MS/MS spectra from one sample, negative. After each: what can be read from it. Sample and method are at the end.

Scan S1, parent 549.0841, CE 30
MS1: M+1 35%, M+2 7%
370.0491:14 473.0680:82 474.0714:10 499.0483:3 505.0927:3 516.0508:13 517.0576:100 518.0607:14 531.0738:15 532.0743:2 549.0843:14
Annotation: Ion C31H17O10-, likely [M-H]- of C31H18O10; structure open. Eluted at 5.1 min.

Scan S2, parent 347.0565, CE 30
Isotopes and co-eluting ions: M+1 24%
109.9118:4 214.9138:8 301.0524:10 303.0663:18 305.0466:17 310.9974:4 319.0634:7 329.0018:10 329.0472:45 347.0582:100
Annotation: Composition C20H11O6-; not identified further. Eluted at 5.5 min.
Peaks:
  347.0582 precursor
  319.0634 C19H11O5-
  303.0663 C19H11O4-

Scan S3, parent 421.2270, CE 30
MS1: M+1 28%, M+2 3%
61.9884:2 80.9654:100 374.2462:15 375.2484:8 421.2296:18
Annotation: Ion C20H37O7S-, likely [M-H]- of C20H38O7S; structure open. Class: Fatty Acyls. Eluted at 5.8 min.
Structure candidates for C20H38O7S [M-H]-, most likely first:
  Docusate, CCCCC(CC)COC(=O)CC(C(=O)OCC(CC)CCCC)S(=O)(=O)O (0.30)
  1,4-dioctoxy-1,4-dioxobutane-2-sulfonic acid, CCCCCCCCOC(=O)CC(C(=O)OCCCCCCCC)S(=O)(=O)O (0.11)
  CC(COC(=O)CC(C(=O)OCC(C)CC(C)(C)C)S(=O)(=O)O)CC(C)(C)C (0.08)
  2,3-bis(2-ethylhexyl)-2-sulfobutanedioic acid, CCCCC(CC)CC(C(=O)O)C(CC(CC)CCCC)(C(=O)O)S(=O)(=O)O (0.07)
  1,4-di(octan-4-yloxy)-1,4-dioxobutane-2-sulfonic acid, CCCCC(CCC)OC(=O)CC(C(=O)OC(CCC)CCCC)S(=O)(=O)O (0.05)
  something else (0.39)
Peaks:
  421.2296 precursor
  80.9654 HO3S-

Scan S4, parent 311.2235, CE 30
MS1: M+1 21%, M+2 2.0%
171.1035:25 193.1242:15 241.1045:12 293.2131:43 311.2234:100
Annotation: Ion C18H31O4-, likely [M-H]- of C18H32O4; structure open. Class: Fatty Acyls. Eluted at 5.2 min.
Peaks:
  311.2234 precursor
  293.2131 C18H29O3-
  193.1242 C12H17O2-
  171.1035 C9H15O3-

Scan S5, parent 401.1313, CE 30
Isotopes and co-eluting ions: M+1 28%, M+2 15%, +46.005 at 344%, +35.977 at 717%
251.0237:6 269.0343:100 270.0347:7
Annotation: Unassigned. Eluted at 5.9 min.

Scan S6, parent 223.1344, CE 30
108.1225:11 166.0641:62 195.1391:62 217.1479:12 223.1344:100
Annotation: Composition C13H19O3-; not identified further. Eluted at 5.6 min.
Peaks:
  223.1344 precursor
  195.1391 C12H19O2-
  166.0641 C9H10O3-•

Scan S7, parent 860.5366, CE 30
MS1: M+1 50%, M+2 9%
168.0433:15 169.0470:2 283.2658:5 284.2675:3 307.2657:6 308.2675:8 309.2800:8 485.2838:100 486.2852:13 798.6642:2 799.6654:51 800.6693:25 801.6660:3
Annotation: No annotation. Eluted at 5.8 min.

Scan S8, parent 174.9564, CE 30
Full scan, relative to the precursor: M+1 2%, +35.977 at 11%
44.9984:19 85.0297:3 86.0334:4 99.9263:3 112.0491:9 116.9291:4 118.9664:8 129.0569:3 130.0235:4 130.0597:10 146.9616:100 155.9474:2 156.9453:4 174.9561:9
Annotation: Unassigned. Eluted at 4.9 min.

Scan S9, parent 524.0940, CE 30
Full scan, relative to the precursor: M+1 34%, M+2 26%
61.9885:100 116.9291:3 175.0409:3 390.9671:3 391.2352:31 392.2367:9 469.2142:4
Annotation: No confident match or formula. Eluted at 5.6 min.

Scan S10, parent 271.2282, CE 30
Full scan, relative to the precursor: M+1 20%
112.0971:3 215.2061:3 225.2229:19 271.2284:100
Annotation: Composition C16H31O3-; not identified further. Class: Fatty Acyls. Eluted at 6.0 min.
Peaks:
  271.2284 precursor
  225.2229 C15H29O-

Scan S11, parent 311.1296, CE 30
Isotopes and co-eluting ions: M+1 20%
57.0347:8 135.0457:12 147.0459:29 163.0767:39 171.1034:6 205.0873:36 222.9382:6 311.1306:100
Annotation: Composition C19H19O4-; not identified further. Eluted at 5.4 min.
Peaks:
  311.1306 precursor
  205.0873 C12H13O3-
  163.0767 C10H11O2-
  147.0459 C9H7O2-
  135.0457 C8H7O2-
  57.0347 C3H5O-

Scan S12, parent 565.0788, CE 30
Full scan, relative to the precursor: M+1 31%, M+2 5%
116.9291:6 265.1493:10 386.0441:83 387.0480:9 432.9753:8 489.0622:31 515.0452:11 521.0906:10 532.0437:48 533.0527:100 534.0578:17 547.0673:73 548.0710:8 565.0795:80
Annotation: Composition C31H17O11-; not identified further. Eluted at 5.3 min.
Peaks:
  565.0795 precursor
  521.0906 C30H17O9-

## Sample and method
Organism: Thermus thermophilus
Instrument: Thermo Orbitrap Exploris 120
Strain: isolate AR1
Treatment: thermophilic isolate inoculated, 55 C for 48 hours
Method: negative ion mode
Material: sterilized milk culture
Group: thermophile
Run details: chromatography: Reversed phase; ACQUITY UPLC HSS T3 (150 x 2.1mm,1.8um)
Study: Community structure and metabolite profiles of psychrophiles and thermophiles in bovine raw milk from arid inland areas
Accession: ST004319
